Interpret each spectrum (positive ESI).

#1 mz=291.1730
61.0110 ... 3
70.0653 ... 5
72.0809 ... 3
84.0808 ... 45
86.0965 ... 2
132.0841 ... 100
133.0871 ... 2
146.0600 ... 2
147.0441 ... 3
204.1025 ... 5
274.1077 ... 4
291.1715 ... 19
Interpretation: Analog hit: Met-Leu | CSCCC(N)C(=O)NC(CC(C)C)C(=O)O | [M+H]+ | delta +28.0313 | +C2H4. Formula C13H26N2O3S, [M+H]+. The formula is firmer than the structure. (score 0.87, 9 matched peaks). It comes off at 2.2 min.
Annotated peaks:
61.0110: C2H5S+
70.0653: C4H8N+
84.0808: C5H10N+
86.0965: C5H12N+
132.0841: C6H14NS+ loss of C7H13NO3
291.1715: precursor

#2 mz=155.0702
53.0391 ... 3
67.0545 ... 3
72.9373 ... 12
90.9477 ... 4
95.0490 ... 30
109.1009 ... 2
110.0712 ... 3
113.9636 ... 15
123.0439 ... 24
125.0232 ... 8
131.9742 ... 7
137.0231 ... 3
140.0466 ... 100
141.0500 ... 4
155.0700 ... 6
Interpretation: Ion C8H11O3+, likely [M+H]+ of C8H10O3; structure open. Likely class: Phenols. Estimated probability 0.99. It comes off at 2.2 min.
Ranked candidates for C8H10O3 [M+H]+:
0.49 Syringol, COc1cccc(OC)c1O
0.05 2,5-Dimethoxyphenol, COc1ccc(OC)c(O)c1
0.46 not listed
Annotated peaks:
95.0490: C6H7O+ loss of C2H4O2
123.0439: C7H7O2+ loss of CH4O
125.0232: C6H5O3+ loss of C2H6
140.0466: C7H8O3+•
155.0700: precursor

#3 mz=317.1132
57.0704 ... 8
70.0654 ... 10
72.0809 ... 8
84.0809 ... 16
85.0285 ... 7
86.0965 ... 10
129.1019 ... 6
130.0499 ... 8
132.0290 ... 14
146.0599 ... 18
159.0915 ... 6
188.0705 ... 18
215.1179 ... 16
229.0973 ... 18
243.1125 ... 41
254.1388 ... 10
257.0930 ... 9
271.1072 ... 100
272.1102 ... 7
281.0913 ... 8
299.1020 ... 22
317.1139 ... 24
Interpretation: Composition C16H17N2O5+; not identified further. Estimated probability 1.00. It comes off at 2.3 min.
Annotated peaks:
57.0704: C4H9+
70.0654: C4H8N+
72.0809: C4H10N+
84.0809: C5H10N+
85.0285: C4H5O2+
130.0499: C5H8NO3+ loss of C11H9NO2
132.0290: C4H6NO4+ loss of C12H11NO
146.0599: C9H8NO+ loss of C7H9NO4
159.0915: C10H11N2+ loss of C6H6O5
188.0705: C11H10NO2+ loss of C5H7NO3
215.1179: C13H15N2O+ loss of C3H2O4
229.0973: C13H13N2O2+ loss of C3H4O3
243.1125: C14H15N2O2+ loss of C2H2O3
271.1072: C15H15N2O3+ loss of CH2O2
281.0913: C16H13N2O3+ loss of 2 H2O
299.1020: C16H15N2O4+ loss of H2O
317.1139: precursor

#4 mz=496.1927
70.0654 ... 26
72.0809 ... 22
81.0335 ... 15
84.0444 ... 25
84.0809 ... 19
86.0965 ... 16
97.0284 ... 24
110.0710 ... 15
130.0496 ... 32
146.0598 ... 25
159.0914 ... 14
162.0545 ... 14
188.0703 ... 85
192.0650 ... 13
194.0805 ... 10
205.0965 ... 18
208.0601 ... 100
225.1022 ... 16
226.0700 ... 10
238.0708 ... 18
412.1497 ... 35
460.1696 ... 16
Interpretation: Ion C22H30N3O10+, likely [M+H]+ of C22H29N3O10; structure open. Likely class: Carboxylic acids and derivatives. Estimated probability 0.99. It comes off at 2.3 min.
Ranked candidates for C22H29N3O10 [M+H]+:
0.09 O=C(CCC(NCC(=O)C(O)C(O)C(O)CO)C(=O)O)NC(Cc1c[nH]c2ccccc12)C(=O)O (in silico)
0.04 O=C(CCC(NCC1(O)OC(CO)C(O)C1O)C(=O)O)NC(Cc1c[nH]c2ccccc12)C(=O)O (in silico)
0.87 not listed
Annotated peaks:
70.0654: C4H8N+
72.0809: C4H10N+
81.0335: C5H5O+
84.0444: C4H6NO+
84.0809: C5H10N+
86.0965: C5H12N+
97.0284: C5H5O2+
110.0710: C5H8N3+
130.0496: C5H8NO3+
146.0598: C9H8NO+
159.0914: C10H11N2+
162.0545: C9H8NO2+
188.0703: C11H10NO2+
192.0650: C10H10NO3+
194.0805: C10H12NO3+
205.0965: C11H13N2O2+
208.0601: C10H10NO4+
225.1022: C14H13N2O+
226.0700: C10H12NO5+
238.0708: C11H12NO5+
412.1497: C21H22N3O6+ loss of CH8O4
460.1696: C22H26N3O8+ loss of 2 H2O

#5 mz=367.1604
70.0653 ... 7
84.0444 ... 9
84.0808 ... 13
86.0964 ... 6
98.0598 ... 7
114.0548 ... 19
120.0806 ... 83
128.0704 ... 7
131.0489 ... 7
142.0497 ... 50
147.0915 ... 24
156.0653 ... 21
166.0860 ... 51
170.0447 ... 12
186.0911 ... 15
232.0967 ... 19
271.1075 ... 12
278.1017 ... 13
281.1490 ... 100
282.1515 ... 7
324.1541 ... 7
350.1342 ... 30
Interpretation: Composition C16H23N4O6+; not identified further. Estimated probability 0.97. It comes off at 2.3 min.
Annotated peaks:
70.0653: C4H8N+
84.0444: C4H6NO+
84.0808: C5H10N+
86.0964: C5H12N+
98.0598: C5H8NO+
114.0548: C5H8NO2+
120.0806: C8H10N+
128.0704: C6H10NO2+
131.0489: C9H7O+
142.0497: C6H8NO3+
147.0915: C9H11N2+
156.0653: C7H10NO3+
166.0860: C9H12NO2+
170.0447: C7H8NO4+ loss of C9H15N3O2
186.0911: C12H12NO+ loss of C4H11N3O5
232.0967: C13H14NO3+ loss of C3H9N3O3
271.1075: C15H15N2O3+ loss of CH8N2O3
278.1017: C14H16NO5+ loss of C2H7N3O
281.1490: C14H21N2O4+ loss of C2H2N2O2
324.1541: C15H22N3O5+ loss of HNCO
350.1342: C16H20N3O6+ loss of NH3

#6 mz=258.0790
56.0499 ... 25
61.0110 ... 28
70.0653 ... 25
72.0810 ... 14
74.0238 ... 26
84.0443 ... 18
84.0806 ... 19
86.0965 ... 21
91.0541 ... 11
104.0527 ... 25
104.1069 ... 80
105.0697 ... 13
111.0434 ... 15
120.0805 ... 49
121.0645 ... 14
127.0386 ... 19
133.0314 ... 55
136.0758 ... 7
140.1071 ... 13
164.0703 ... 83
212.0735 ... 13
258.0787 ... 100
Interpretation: Ion C11H16NO4S+, likely [M+H]+ of C11H15NO4S; structure open. Estimated probability 0.79. It comes off at 2.3 min.
Annotated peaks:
56.0499: C3H6N+
61.0110: C2H5S+ loss of C9H11NO4
70.0653: C4H8N+ loss of C7H8O4S
72.0810: C4H10N+ loss of C7H6O4S
74.0238: C2H4NO2+ loss of C9H12O2S
84.0443: C4H6NO+ loss of C7H10O3S
84.0806: C5H10N+ loss of C6H6O4S
86.0965: C5H12N+ loss of C6H4O4S
91.0541: C7H7+ loss of C4H9NO4S
104.0527: C4H10NS+ loss of C7H6O4
105.0697: C8H9+ loss of C3H7NO4S
111.0434: C6H7O2+ loss of C5H9NO2S
120.0805: C8H10N+ loss of C3H6O4S
121.0645: C8H9O+ loss of C3H7NO3S
127.0386: C6H7O3+ loss of C5H9NOS
133.0314: C5H9O2S+ loss of C6H7NO2
136.0758: C8H10NO+ loss of C3H6O3S
140.1071: C8H14NO+ loss of C3H2O3S
164.0703: C9H10NO2+ loss of C2H6O2S
212.0735: C10H14NO2S+ loss of CH2O2
258.0787: precursor

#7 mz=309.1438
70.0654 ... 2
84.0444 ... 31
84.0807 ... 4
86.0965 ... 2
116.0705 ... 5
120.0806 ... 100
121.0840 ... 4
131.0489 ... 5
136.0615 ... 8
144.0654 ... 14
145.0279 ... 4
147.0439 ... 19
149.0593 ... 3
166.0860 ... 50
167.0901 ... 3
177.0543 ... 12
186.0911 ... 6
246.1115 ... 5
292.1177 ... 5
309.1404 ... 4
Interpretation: Ion C15H21N2O5+, likely [M+H]+ of C15H20N2O5; structure open. Estimated probability 0.98. It comes off at 2.3 min.
Ranked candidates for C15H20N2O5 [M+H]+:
0.15 COC(=O)C(N)CCC(=O)NC(Cc1ccccc1)C(=O)O (in silico)
0.85 not listed
Annotated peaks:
84.0444: C4H6NO+
116.0705: C5H10NO2+ loss of C10H11NO3
120.0806: C8H10N+ loss of C7H11NO5
131.0489: C9H7O+ loss of C6H14N2O4
144.0654: C6H10NO3+ loss of C9H11NO2
147.0439: C9H7O2+ loss of C6H14N2O3
166.0860: C9H12NO2+ loss of C6H9NO3
177.0543: C10H9O3+ loss of C5H12N2O2
186.0911: C12H12NO+ loss of C3H9NO4
246.1115: C14H16NO3+ loss of CH5NO2
292.1177: C15H18NO5+ loss of NH3

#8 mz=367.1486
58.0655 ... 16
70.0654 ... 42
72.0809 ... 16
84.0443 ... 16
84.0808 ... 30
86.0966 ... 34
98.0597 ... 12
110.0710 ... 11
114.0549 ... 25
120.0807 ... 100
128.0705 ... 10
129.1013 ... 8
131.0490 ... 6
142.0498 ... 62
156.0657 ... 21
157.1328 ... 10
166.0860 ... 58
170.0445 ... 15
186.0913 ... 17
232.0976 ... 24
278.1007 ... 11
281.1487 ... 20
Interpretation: Ion C17H23N2O7+, likely [M+H]+ of C17H22N2O7; structure open. Estimated probability 0.93. It comes off at 2.3 min.
Ranked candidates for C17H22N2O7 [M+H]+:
0.13 COCC(=O)NC(CCC(=O)NC(Cc1ccccc1)C(=O)O)C(=O)O (in silico)
0.87 not listed
Annotated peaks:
58.0655: C3H8N+
70.0654: C4H8N+
72.0809: C4H10N+
84.0443: C4H6NO+
84.0808: C5H10N+
86.0966: C5H12N+
98.0597: C5H8NO+
114.0549: C5H8NO2+
120.0807: C8H10N+
128.0705: C6H10NO2+
129.1013: C6H13N2O+
131.0490: C9H7O+
142.0498: C6H8NO3+
156.0657: C7H10NO3+
157.1328: C8H17N2O+
166.0860: C9H12NO2+
170.0445: C7H8NO4+ loss of C10H15NO3
186.0913: C12H12NO+ loss of C5H11NO6
232.0976: C13H14NO3+ loss of C4H9NO4
281.1487: C14H21N2O4+ loss of C3H2O3

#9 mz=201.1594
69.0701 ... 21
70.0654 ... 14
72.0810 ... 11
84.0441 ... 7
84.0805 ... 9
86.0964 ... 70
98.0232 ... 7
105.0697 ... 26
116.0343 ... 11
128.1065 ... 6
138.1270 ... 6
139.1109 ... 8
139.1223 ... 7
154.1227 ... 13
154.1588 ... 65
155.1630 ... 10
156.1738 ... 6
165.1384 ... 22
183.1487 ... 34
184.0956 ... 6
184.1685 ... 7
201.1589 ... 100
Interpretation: Composition C10H21N2O2+; not identified further. Estimated probability 0.92. It comes off at 2.3 min.
Annotated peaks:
69.0701: C5H9+ loss of C5H12N2O2
70.0654: C4H8N+ loss of C6H13NO2
72.0810: C4H10N+ loss of C6H11NO2
84.0441: C4H6NO+ loss of C6H15NO
84.0805: C5H10N+ loss of C5H11NO2
86.0964: C5H12N+ loss of C5H9NO2
98.0232: C4H4NO2+ loss of C6H17N
105.0697: C8H9+ loss of C2H12N2O2
128.1065: C7H14NO+ loss of C3H7NO
138.1270: C9H16N+ loss of CH5NO2
139.1109: C9H15O+ loss of CH6N2O
139.1223: C8H15N2+ loss of C2H6O2
154.1227: C9H16NO+ loss of CH5NO
165.1384: C10H17N2+ loss of 2 H2O
183.1487: C10H19N2O+ loss of H2O
201.1589: precursor

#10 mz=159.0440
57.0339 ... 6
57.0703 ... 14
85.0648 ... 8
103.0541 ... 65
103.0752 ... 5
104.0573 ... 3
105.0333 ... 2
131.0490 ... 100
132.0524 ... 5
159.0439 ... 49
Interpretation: Composition C10H7O2+; not identified further. Estimated probability 1.00. It comes off at 2.3 min.
Ranked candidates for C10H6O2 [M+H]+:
0.30 1,4-Naphthoquinone, O=C1C=CC(=O)c2ccccc21
0.21 1,2-Naphthoquinone, O=C1C=Cc2ccccc2C1=O
0.03 3-methylideneindene-1,2-dione, C=C1C(=O)C(=O)c2ccccc21
0.46 not listed
Annotated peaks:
103.0541: C8H7+ loss of C2O2
131.0490: C9H7O+ loss of CO
159.0439: precursor

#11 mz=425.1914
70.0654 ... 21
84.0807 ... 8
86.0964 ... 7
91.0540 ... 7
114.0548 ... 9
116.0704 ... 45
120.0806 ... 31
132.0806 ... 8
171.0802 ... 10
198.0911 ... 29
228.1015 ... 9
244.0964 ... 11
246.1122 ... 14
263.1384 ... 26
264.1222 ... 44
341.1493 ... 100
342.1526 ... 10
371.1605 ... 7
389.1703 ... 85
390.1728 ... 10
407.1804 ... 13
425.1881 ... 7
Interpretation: Ion C20H29N2O8+, likely [M+H]+ of C20H28N2O8; structure open. Estimated probability 0.96. It comes off at 2.4 min.
Ranked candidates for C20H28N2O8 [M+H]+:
0.13 O=C(CNC(Cc1ccccc1)C(=O)N1CCCC1C(=O)O)C(O)C(O)C(O)CO (in silico)
0.04 O=C(O)C1CCCN1C(=O)C(Cc1ccccc1)NCC1(O)OC(CO)C(O)C1O (in silico)
0.83 not listed
Annotated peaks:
70.0654: C4H8N+
84.0807: C5H10N+
86.0964: C5H12N+
91.0540: C7H7+
114.0548: C5H8NO2+
116.0704: C5H10NO2+
120.0806: C8H10N+
132.0806: C9H10N+
171.0802: C12H11O+
198.0911: C13H12NO+
228.1015: C14H14NO2+ loss of C6H15NO6
244.0964: C14H14NO3+ loss of C6H15NO5
246.1122: C14H16NO3+ loss of C6H13NO5
263.1384: C14H19N2O3+ loss of C6H10O5
264.1222: C14H18NO4+ loss of C6H11NO4
341.1493: C19H21N2O4+ loss of CH8O4
371.1605: C20H23N2O5+ loss of 3 H2O
389.1703: C20H25N2O6+ loss of 2 H2O
407.1804: C20H27N2O7+ loss of H2O
425.1881: precursor

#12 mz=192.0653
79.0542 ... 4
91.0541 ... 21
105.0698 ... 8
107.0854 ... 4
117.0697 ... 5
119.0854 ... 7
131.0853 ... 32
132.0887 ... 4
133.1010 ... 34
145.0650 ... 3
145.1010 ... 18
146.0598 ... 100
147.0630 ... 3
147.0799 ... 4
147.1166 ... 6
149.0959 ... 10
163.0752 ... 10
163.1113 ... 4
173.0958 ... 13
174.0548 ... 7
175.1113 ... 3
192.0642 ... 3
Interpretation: Ion C10H10NO3+, likely [M+H]+ of C10H9NO3; structure open. Estimated probability 0.94. It comes off at 2.4 min.
Ranked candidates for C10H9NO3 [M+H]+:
0.36 5-hydroxyindole-3-acetic acid, O=C(O)Cc1c[nH]c2ccc(O)cc12
0.12 (2-oxo-2,3-dihydro-1H-indol-3-yl)acetic acid, O=C(O)CC1C(O)=Nc2ccccc21
0.52 not listed
Annotated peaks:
91.0541: C7H7+ loss of C3H3NO3
105.0698: C8H9+ loss of C2HNO3
117.0697: C9H9+ loss of CHNO3
146.0598: C9H8NO+ loss of CH2O2
174.0548: C10H8NO2+ loss of H2O
192.0642: precursor

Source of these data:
Source given for the study: C57BL/6N
MS platform: Q Exactive
Run details: latitude and longitude as deposited: 42.06 N, 87.67 W; extract: methanol-water (1:1); time: necropsy; method: C18 reverse phase, positive mode, Q Exactive; material: control food
Title: ONR Primary - Stool
Accession: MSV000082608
